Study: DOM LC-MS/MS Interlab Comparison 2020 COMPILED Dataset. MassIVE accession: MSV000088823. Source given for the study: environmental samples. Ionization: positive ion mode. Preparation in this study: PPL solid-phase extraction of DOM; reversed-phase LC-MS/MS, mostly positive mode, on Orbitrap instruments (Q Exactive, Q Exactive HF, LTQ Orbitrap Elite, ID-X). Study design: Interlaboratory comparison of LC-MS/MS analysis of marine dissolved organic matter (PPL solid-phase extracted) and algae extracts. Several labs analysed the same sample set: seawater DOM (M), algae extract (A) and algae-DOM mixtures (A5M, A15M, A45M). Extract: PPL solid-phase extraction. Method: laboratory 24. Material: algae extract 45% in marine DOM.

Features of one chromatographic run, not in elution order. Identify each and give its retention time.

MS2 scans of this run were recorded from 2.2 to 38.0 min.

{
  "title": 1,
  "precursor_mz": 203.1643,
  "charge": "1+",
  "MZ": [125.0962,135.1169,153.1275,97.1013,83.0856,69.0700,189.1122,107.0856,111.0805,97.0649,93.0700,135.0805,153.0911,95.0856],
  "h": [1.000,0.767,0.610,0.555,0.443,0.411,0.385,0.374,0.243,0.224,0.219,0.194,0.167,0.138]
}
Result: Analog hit: 10-Hydroxydecanoic acid | O=C(O)CCCCCCCCCO | [M+H]+ | delta +14.0157 | +CH2. That gives C11H22O3 ([M+H]+). The link is tentative. Retention time: 19.0 min.
Peaks:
  69.0700 C5H9+
  83.0856 C6H11+
  93.0700 C7H9+
  95.0856 C7H11+
  97.0649 C6H9O+
  97.1013 C7H13+
  107.0856 C8H11+
  111.0805 C7H11O+
  125.0962 C8H13O+
  135.1169 C10H15+
  153.1275 C10H17O+

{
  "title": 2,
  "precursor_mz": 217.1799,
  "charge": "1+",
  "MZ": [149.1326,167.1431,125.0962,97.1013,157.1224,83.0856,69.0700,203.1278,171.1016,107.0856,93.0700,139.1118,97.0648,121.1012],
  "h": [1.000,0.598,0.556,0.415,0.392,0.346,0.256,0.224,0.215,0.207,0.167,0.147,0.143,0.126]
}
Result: Ion C12H25O3+, likely [M+H]+ of C12H24O3; structure open. Retention time: 18.1 min.
Peaks:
  69.0700 C5H9+
  83.0856 C6H11+
  93.0700 C7H9+
  97.0648 C6H9O+
  97.1013 C7H13+
  107.0856 C8H11+
  121.1012 C9H13+
  139.1118 C9H15O+
  149.1326 C11H17+
  157.1224 C9H17O2+
  167.1431 C11H19O+

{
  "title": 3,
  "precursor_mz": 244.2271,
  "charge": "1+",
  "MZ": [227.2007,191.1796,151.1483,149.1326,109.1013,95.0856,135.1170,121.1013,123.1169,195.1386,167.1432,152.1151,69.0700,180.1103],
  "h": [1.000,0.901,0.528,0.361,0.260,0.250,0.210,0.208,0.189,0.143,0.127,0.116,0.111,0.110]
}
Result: Composition C14H30NO2+; not identified further. Retention time: 19.2 min.
Peaks:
  69.0700 C5H9+
  95.0856 C7H11+
  109.1013 C8H13+
  121.1013 C9H13+
  123.1169 C9H15+
  149.1326 C11H17+
  151.1483 C11H19+
  167.1432 C11H19O+
  191.1796 C14H23+
  227.2007 C14H27O2+

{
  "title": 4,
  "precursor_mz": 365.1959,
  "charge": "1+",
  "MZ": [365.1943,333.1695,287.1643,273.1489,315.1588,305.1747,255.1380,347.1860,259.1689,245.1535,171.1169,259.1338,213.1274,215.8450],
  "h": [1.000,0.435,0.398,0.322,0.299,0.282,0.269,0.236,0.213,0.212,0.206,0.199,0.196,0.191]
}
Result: Ion C20H29O6+, likely [M+H]+ of C20H28O6; structure open. Retention time: 18.7 min.
Ranked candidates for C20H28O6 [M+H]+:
  COC(=O)CC1(CC=C(C)CCC=C(C)C(=O)OC)CC(=O)CCC1=O, p=0.08
  Penioxalicin, C=C1CC2OC(=O)C(C)C2C(C)(CC(=O)O)C1CCC(C)=C(C)C(=O)O, p=0.04
  not listed, p=0.88
Peaks:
  171.1169 C13H15+
  213.1274 C15H17O+
  245.1535 C16H21O2+
  255.1380 C17H19O2+
  259.1338 C16H19O3+
  259.1689 C17H23O2+
  273.1489 C17H21O3+
  287.1643 C18H23O3+
  305.1747 C18H25O4+
  315.1588 C19H23O4+
  333.1695 C19H25O5+
  347.1860 C20H27O5+
  365.1943 precursor

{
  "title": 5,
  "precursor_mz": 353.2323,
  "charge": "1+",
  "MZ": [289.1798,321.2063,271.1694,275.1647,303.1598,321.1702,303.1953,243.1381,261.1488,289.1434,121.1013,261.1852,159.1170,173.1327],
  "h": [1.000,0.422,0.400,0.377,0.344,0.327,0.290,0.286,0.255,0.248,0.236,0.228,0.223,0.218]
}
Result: Ion C20H33O5+, likely [M+H]+ of C20H32O5; structure open. Retention time: 19.1 min.
Peaks:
  121.1013 C9H13+
  159.1170 C12H15+
  173.1327 C13H17+
  261.1852 C17H25O2+
  271.1694 C18H23O2+
  275.1647 C17H23O3+
  289.1798 C18H25O3+
  303.1953 C19H27O3+
  321.2063 C19H29O4+

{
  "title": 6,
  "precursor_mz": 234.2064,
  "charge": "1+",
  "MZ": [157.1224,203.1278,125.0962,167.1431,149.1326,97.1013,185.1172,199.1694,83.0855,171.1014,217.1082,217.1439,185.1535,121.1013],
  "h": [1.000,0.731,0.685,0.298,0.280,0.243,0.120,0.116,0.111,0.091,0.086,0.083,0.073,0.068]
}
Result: Ion C12H28NO3+, likely [M+NH4]+ of C12H24O3; structure open. Retention time: 18.2 min.
Peaks:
  83.0855 C6H11+
  97.1013 C7H13+
  121.1013 C9H13+
  125.0962 C8H13O+
  149.1326 C11H17+
  157.1224 C9H17O2+
  167.1431 C11H19O+
  185.1535 C11H21O2+
  199.1694 C12H23O2+

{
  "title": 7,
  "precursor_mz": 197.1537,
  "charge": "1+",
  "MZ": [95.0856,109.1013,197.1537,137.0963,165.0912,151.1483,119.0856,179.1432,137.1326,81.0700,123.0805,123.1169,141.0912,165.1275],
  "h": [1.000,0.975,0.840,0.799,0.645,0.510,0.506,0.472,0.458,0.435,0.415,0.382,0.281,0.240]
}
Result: Composition C12H21O2+; not identified further. Retention time: 18.7 min.
Peaks:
  81.0700 C6H9+
  95.0856 C7H11+
  109.1013 C8H13+
  119.0856 C9H11+
  123.0805 C8H11O+
  123.1169 C9H15+
  137.0963 C9H13O+
  137.1326 C10H17+
  141.0912 C8H13O2+
  151.1483 C11H19+
  165.1275 C11H17O+
  179.1432 C12H19O+
  197.1537 precursor

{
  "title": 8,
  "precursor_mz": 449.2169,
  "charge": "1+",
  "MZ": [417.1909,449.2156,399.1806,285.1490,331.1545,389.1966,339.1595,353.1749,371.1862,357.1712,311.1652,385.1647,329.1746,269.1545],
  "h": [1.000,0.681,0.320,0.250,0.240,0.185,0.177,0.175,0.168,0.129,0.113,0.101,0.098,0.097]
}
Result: Ion C24H33O8+, likely [M+H]+ of C24H32O8; structure open. Retention time: 18.5 min.
Peaks:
  269.1545 C18H21O2+
  285.1490 C18H21O3+
  311.1652 C20H23O3+
  329.1746 C20H25O4+
  331.1545 C19H23O5+
  339.1595 C21H23O4+
  353.1749 C22H25O4+
  371.1862 C22H27O5+
  385.1647 C22H25O6+
  389.1966 C22H29O6+
  399.1806 C23H27O6+
  417.1909 C23H29O7+
  449.2156 precursor

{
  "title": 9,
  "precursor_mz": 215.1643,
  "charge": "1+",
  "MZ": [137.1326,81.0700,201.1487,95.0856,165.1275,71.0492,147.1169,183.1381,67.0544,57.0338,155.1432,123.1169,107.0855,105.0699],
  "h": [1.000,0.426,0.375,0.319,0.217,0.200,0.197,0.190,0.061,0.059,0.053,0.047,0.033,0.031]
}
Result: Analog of 3-hydroxy-8-undecenoic acid (CCC=CCCCCC(O)CC(=O)O); mass difference +14.0157, +CH2. That gives C12H22O3 ([M+H]+). The link is tentative. Retention time: 18.9 min.
Peaks:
  67.0544 C5H7+
  71.0492 C4H7O+
  81.0700 C6H9+
  95.0856 C7H11+
  105.0699 C8H9+
  107.0855 C8H11+
  123.1169 C9H15+
  137.1326 C10H17+
  147.1169 C11H15+
  155.1432 C10H19O+
  165.1275 C11H17O+
  183.1381 C11H19O2+
  201.1487 C11H21O3+

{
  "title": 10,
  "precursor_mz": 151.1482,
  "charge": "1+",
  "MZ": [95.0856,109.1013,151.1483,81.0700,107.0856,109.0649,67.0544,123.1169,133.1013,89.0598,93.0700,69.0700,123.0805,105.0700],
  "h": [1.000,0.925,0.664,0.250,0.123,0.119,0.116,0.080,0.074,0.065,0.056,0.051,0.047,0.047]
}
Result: Composition C11H19+; not identified further. Retention time: 19.2 min.
Peaks:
  67.0544 C5H7+
  69.0700 C5H9+
  81.0700 C6H9+
  93.0700 C7H9+
  95.0856 C7H11+
  107.0856 C8H11+
  109.1013 C8H13+
  123.1169 C9H15+
  151.1483 precursor

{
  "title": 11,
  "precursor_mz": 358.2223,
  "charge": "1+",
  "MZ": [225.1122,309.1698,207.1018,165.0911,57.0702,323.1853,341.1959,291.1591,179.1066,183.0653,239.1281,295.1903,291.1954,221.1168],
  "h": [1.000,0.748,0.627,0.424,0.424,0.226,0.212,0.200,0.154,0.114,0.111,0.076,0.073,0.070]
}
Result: Ion C18H32NO6+, likely [M+NH4]+ of C18H28O6; structure open. Retention time: 18.4 min.
Peaks:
  57.0702 C4H9+
  165.0911 C10H13O2+
  179.1066 C11H15O2+
  183.0653 C9H11O4+
  225.1122 C12H17O4+
  239.1281 C13H19O4+
  291.1591 C17H23O4+
  295.1903 C17H27O4+
  309.1698 C17H25O5+
  323.1853 C18H27O5+
  341.1959 C18H29O6+

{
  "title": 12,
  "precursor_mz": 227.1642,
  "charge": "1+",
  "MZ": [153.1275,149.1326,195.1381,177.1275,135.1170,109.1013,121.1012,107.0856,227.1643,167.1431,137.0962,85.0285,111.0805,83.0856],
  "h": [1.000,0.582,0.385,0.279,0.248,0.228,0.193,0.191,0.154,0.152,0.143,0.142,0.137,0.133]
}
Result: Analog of Methyl jasmonate (CCC=CCC1C(=O)CCC1CC(=O)OC); mass difference +2.0157, +H2. Likely C13H22O3, observed as [M+H]+. Probably two more hydrogens (a reduced form); the site is not known. The formula is firmer than the structure. Retention time: 18.6 min.
Peaks:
  83.0856 C6H11+
  107.0856 C8H11+
  109.1013 C8H13+
  111.0805 C7H11O+
  121.1012 C9H13+
  135.1170 C10H15+
  149.1326 C11H17+
  153.1275 C10H17O+
  167.1431 C11H19O+
  177.1275 C12H17O+
  195.1381 C12H19O2+
  227.1643 precursor

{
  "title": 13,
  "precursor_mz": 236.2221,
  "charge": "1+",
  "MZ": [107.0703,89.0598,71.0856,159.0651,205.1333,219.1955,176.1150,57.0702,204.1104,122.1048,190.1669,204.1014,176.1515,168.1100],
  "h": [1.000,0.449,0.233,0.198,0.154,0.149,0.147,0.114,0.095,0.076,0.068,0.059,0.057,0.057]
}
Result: Ion C12H30NO3+, likely [M+NH4]+ of C12H26O3; structure open. Class: Organooxygen compounds. Retention time: 18.7 min.
Ranked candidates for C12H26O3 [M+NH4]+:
  2-(2-octoxyethoxy)ethanol, CCCCCCCCOCCOCCO, p=0.18
  not listed, p=0.82
Peaks:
  57.0702 C4H9+
  71.0856 C5H11+
  107.0703 C4H11O3+
  219.1955 C12H27O3+

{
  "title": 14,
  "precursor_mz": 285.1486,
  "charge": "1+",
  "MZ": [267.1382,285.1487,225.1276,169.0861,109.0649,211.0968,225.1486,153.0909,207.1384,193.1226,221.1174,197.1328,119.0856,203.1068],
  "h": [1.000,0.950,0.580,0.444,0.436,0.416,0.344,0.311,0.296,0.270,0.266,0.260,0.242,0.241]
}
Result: Composition C18H21O3+; not identified further. Retention time: 18.1 min.
Peaks:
  109.0649 C7H9O+
  119.0856 C9H11+
  153.0909 C9H13O2+
  169.0861 C9H13O3+
  193.1226 C12H17O2+
  197.1328 C15H17+
  203.1068 C13H15O2+
  221.1174 C13H17O3+
  225.1276 C16H17O+
  267.1382 C18H19O2+
  285.1487 precursor

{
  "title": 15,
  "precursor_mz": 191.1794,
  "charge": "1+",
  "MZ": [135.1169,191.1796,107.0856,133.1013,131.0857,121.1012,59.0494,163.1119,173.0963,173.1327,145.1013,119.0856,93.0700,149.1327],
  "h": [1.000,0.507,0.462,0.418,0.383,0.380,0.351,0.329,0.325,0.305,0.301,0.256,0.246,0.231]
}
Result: Composition C14H23+; not identified further. Retention time: 18.6 min.
Peaks:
  93.0700 C7H9+
  107.0856 C8H11+
  119.0856 C9H11+
  121.1012 C9H13+
  133.1013 C10H13+
  135.1169 C10H15+
  149.1327 C11H17+
  191.1796 precursor

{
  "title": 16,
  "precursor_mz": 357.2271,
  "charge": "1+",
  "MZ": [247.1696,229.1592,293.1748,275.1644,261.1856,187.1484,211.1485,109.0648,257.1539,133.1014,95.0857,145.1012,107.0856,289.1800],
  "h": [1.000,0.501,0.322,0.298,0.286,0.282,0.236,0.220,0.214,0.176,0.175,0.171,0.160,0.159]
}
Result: Ion C19H33O6+, likely [M+H]+ of C19H32O6; structure open. Retention time: 19.0 min.
Peaks:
  95.0857 C7H11+
  107.0856 C8H11+
  109.0648 C7H9O+
  133.1014 C10H13+
  145.1012 C11H13+
  187.1484 C14H19+
  211.1485 C16H19+
  229.1592 C16H21O+
  247.1696 C16H23O2+
  257.1539 C17H21O2+
  261.1856 C17H25O2+
  275.1644 C17H23O3+
  289.1800 C18H25O3+
  293.1748 C17H25O4+

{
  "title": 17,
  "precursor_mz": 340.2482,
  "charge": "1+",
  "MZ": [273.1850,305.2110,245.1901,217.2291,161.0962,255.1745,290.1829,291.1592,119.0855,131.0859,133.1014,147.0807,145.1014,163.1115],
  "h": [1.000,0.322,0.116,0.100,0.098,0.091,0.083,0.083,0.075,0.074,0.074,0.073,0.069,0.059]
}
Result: Ion C19H34NO4+, likely [M+NH4]+ of C19H30O4; structure open. Retention time: 18.6 min.
Peaks:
  119.0855 C9H11+
  131.0859 C10H11+
  133.1014 C10H13+
  145.1014 C11H13+
  147.0807 C10H11O+
  161.0962 C11H13O+
  163.1115 C11H15O+
  245.1901 C17H25O+
  255.1745 C18H23O+
  273.1850 C18H25O2+
  305.2110 C19H29O3+

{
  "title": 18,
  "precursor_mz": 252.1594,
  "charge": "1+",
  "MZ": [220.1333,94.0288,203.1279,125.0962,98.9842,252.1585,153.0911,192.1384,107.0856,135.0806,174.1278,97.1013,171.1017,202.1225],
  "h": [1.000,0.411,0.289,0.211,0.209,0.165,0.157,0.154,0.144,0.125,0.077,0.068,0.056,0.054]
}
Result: Ion C14H22NO3+, likely [M+H]+ of C14H21NO3; structure open. Retention time: 18.4 min.
Peaks:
  94.0288 C5H4NO+
  97.1013 C7H13+
  107.0856 C8H11+
  125.0962 C8H13O+
  135.0806 C9H11O+
  153.0911 C9H13O2+
  171.1017 C9H15O3+
  174.1278 C12H16N+
  192.1384 C12H18NO+
  202.1225 C13H16NO+
  220.1333 C13H18NO2+
  252.1585 precursor

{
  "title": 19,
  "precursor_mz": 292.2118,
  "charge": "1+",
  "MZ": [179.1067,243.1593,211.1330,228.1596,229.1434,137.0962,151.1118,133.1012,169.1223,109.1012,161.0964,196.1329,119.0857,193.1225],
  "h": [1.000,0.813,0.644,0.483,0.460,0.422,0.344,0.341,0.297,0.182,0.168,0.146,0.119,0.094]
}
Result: Composition C14H30NO5+; not identified further. Retention time: 19.1 min.
Peaks:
  109.1012 C8H13+
  119.0857 C9H11+
  133.1012 C10H13+
  137.0962 C9H13O+
  151.1118 C10H15O+
  161.0964 C11H13O+
  179.1067 C11H15O2+
  193.1225 C12H17O2+
  196.1329 C11H18NO2+
  211.1330 C12H19O3+
  228.1596 C12H22NO3+
  229.1434 C12H21O4+
  243.1593 C13H23O4+

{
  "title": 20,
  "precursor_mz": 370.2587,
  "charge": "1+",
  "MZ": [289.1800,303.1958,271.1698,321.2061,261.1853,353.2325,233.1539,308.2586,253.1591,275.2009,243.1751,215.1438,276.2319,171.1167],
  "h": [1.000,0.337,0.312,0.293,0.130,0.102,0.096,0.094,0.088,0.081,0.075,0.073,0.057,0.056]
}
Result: Composition C20H36NO5+; not identified further. Retention time: 19.3 min.
Peaks:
  171.1167 C13H15+
  243.1751 C17H23O+
  253.1591 C18H21O+
  261.1853 C17H25O2+
  271.1698 C18H23O2+
  275.2009 C18H27O2+
  276.2319 C18H30NO+
  289.1800 C18H25O3+
  303.1958 C19H27O3+
  308.2586 C19H34NO2+
  321.2061 C19H29O4+
  353.2325 C20H33O5+

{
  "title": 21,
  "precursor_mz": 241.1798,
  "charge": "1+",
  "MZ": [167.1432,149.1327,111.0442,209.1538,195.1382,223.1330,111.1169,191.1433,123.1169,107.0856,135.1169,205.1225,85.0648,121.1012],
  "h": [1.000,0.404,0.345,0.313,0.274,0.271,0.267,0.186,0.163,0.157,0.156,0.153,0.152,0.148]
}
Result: Composition C14H25O3+; not identified further. Retention time: 19.2 min.
Peaks:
  85.0648 C5H9O+
  107.0856 C8H11+
  111.0442 C6H7O2+
  111.1169 C8H15+
  121.1012 C9H13+
  123.1169 C9H15+
  135.1169 C10H15+
  149.1327 C11H17+
  167.1432 C11H19O+
  191.1433 C13H19O+
  195.1382 C12H19O2+
  209.1538 C13H21O2+

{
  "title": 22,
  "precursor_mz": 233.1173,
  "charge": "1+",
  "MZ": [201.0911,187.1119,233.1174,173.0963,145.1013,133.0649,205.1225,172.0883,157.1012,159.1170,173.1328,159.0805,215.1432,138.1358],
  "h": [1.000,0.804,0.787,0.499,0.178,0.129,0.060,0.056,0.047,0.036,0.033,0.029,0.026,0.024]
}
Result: Composition C14H17O3+; not identified further. Retention time: 19.3 min.
Peaks:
  133.0649 C9H9O+
  145.1013 C11H13+
  157.1012 C12H13+
  173.0963 C12H13O+
  187.1119 C13H15O+
  201.0911 C13H13O2+
  205.1225 C13H17O2+
  233.1174 precursor

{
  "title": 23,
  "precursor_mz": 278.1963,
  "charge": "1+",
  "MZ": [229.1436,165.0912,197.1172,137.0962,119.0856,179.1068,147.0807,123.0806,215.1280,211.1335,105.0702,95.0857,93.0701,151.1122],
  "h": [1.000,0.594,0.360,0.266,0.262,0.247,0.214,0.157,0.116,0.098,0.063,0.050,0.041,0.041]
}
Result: Ion C13H28NO5+, likely [M+NH4]+ of C13H24O5; structure open. Retention time: 18.3 min.
Peaks:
  93.0701 C7H9+
  95.0857 C7H11+
  105.0702 C8H9+
  119.0856 C9H11+
  123.0806 C8H11O+
  137.0962 C9H13O+
  147.0807 C10H11O+
  151.1122 C10H15O+
  165.0912 C10H13O2+
  179.1068 C11H15O2+
  197.1172 C11H17O3+
  211.1335 C12H19O3+
  215.1280 C11H19O4+
  229.1436 C12H21O4+

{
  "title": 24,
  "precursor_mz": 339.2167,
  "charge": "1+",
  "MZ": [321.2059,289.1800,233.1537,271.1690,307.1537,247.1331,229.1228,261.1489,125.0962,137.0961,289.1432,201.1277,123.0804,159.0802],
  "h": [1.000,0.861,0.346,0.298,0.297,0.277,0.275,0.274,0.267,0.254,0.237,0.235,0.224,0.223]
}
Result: Composition C19H31O5+; not identified further. Retention time: 18.2 min.
Peaks:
  123.0804 C8H11O+
  125.0962 C8H13O+
  137.0961 C9H13O+
  159.0802 C11H11O+
  233.1537 C15H21O2+
  261.1489 C16H21O3+
  271.1690 C18H23O2+
  289.1800 C18H25O3+
  321.2059 C19H29O4+

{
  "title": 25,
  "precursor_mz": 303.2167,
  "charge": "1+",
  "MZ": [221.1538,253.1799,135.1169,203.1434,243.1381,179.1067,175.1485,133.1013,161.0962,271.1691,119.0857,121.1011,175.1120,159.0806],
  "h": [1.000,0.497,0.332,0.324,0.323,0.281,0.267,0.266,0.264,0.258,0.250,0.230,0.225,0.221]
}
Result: Ion C16H31O5+, likely [M+H]+ of C16H30O5; structure open. Retention time: 18.7 min.
Ranked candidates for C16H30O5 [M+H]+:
  Plakortether F, CCC(CC1(C)CC(CC)C(OC)O1)C(O)CC(=O)OC, p=0.14
  dimethyl 3-hydroxytetradecanedioate, COC(=O)CCCCCCCCCCC(O)CC(=O)OC, p=0.04
  not listed, p=0.82
Peaks:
  119.0857 C9H11+
  121.1011 C9H13+
  133.1013 C10H13+
  135.1169 C10H15+
  159.0806 C11H11O+
  161.0962 C11H13O+
  175.1485 C13H19+
  203.1434 C14H19O+
  221.1538 C14H21O2+
  253.1799 C15H25O3+

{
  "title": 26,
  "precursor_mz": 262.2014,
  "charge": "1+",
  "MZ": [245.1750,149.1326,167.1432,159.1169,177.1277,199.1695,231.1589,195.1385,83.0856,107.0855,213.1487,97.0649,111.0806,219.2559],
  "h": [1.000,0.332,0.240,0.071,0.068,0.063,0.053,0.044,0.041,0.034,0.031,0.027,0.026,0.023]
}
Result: Ion C13H28NO4+, likely [M+NH4]+ of C13H24O4; structure open. Retention time: 18.7 min.
Ranked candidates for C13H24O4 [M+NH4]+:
  12-methoxy-12-oxododecanoic acid, COC(=O)CCCCCCCCCCC(=O)O, p=0.27
  Brassylic acid, O=C(O)CCCCCCCCCCCC(=O)O, p=0.11
  not listed, p=0.62
Peaks:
  83.0856 C6H11+
  149.1326 C11H17+
  159.1169 C12H15+
  167.1432 C11H19O+
  177.1277 C12H17O+
  195.1385 C12H19O2+
  199.1695 C12H23O2+
  231.1589 C12H23O4+
  245.1750 C13H25O4+

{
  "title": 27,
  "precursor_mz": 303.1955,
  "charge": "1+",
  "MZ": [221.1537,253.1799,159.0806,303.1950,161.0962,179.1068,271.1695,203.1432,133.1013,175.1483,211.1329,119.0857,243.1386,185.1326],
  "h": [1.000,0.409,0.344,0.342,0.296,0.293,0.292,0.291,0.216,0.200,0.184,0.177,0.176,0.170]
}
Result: Composition C19H27O3+; not identified further. Retention time: 18.6 min.
Peaks:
  119.0857 C9H11+
  133.1013 C10H13+
  159.0806 C11H11O+
  161.0962 C11H13O+
  175.1483 C13H19+
  179.1068 C11H15O2+
  185.1326 C14H17+
  203.1432 C14H19O+
  211.1329 C12H19O3+
  221.1537 C14H21O2+
  243.1386 C16H19O2+
  253.1799 C15H25O3+
  271.1695 C18H23O2+
  303.1950 precursor

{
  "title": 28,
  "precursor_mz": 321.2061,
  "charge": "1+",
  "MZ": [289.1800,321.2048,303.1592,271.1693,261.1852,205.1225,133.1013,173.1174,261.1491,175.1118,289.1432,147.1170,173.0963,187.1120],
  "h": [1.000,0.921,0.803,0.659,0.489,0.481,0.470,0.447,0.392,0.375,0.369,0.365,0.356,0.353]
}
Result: Composition C19H29O4+; not identified further. Retention time: 19.0 min.
Peaks:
  133.1013 C10H13+
  147.1170 C11H15+
  173.0963 C12H13O+
  173.1174 C9H17O3+
  175.1118 C12H15O+
  187.1120 C13H15O+
  205.1225 C13H17O2+
  261.1491 C16H21O3+
  261.1852 C17H25O2+
  271.1693 C18H23O2+
  289.1800 C18H25O3+
  321.2048 precursor

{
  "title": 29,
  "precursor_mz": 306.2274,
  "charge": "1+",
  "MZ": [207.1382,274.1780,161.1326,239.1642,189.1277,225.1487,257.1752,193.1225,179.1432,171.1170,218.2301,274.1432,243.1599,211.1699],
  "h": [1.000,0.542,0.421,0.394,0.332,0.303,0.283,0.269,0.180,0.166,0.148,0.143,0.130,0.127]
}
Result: Ion C15H32NO5+, likely [M+NH4]+ of C15H28O5; structure open. Retention time: 18.9 min.
Peaks:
  161.1326 C12H17+
  179.1432 C12H19O+
  189.1277 C13H17O+
  193.1225 C12H17O2+
  207.1382 C13H19O2+
  211.1699 C13H23O2+
  225.1487 C13H21O3+
  239.1642 C14H23O3+
  243.1599 C13H23O4+
  257.1752 C14H25O4+

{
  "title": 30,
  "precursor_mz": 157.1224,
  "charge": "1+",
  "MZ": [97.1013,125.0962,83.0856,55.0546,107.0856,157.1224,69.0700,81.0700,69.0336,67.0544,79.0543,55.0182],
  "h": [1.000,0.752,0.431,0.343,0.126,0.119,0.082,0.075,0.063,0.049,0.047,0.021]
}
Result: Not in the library, but it fragments like Azelaic acid (O=C(O)CCCCCCCC(=O)O) offset by -31.9898 = -O2. Formula C9H16O2, [M+H]+. Reads as two oxygens fewer. Retention time: 18.3 min.
Peaks:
  55.0182 C3H3O+
  55.0546 C4H7+
  67.0544 C5H7+
  69.0336 C4H5O+
  69.0700 C5H9+
  79.0543 C6H7+
  81.0700 C6H9+
  83.0856 C6H11+
  97.1013 C7H13+
  107.0856 C8H11+
  125.0962 C8H13O+
  157.1224 precursor

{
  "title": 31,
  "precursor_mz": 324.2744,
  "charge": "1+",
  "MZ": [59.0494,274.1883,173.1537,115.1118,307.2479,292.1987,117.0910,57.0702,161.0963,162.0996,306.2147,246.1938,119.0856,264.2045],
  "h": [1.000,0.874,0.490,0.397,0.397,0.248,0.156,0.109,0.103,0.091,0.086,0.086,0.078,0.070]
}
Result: Ion C16H38NO5+, likely [M+NH4]+ of C16H34O5; structure open. Class: Organooxygen compounds. Retention time: 18.2 min.
Ranked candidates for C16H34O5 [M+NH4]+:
  3-[3-[3-(3-butoxypropoxy)propoxy]propoxy]propan-1-ol, CCCCOCCCOCCCOCCCOCCCO, p=0.27
  CCCCOCC(C)OCC(C)OCC(C)OCC(C)O, p=0.21
  2-[2-[2-(2-butoxypropoxy)propoxy]propoxy]propan-1-ol, CCCCOC(C)COC(C)COC(C)COC(C)CO, p=0.03
  not listed, p=0.49
Peaks:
  57.0702 C4H9+
  59.0494 C3H7O+
  115.1118 C7H15O+
  117.0910 C6H13O2+
  119.0856 C9H11+
  173.1537 C10H21O2+
  307.2479 C16H35O5+

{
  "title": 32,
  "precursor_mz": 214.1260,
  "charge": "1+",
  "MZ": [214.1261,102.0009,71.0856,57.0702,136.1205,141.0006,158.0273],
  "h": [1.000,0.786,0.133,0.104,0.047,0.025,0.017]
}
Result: Octhilinone, CCCCCCCCn1sccc1=O; C11H19NOS, [M+H]+. No standard was run. Retention time: 18.5 min.
Ranked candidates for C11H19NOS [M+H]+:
  Octhilinone, CCCCCCCCn1sccc1=O, p=0.95
  not listed, p=0.05
Peaks:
  57.0702 C4H9+
  71.0856 C5H11+
  102.0009 C3H4NOS+
  214.1261 precursor
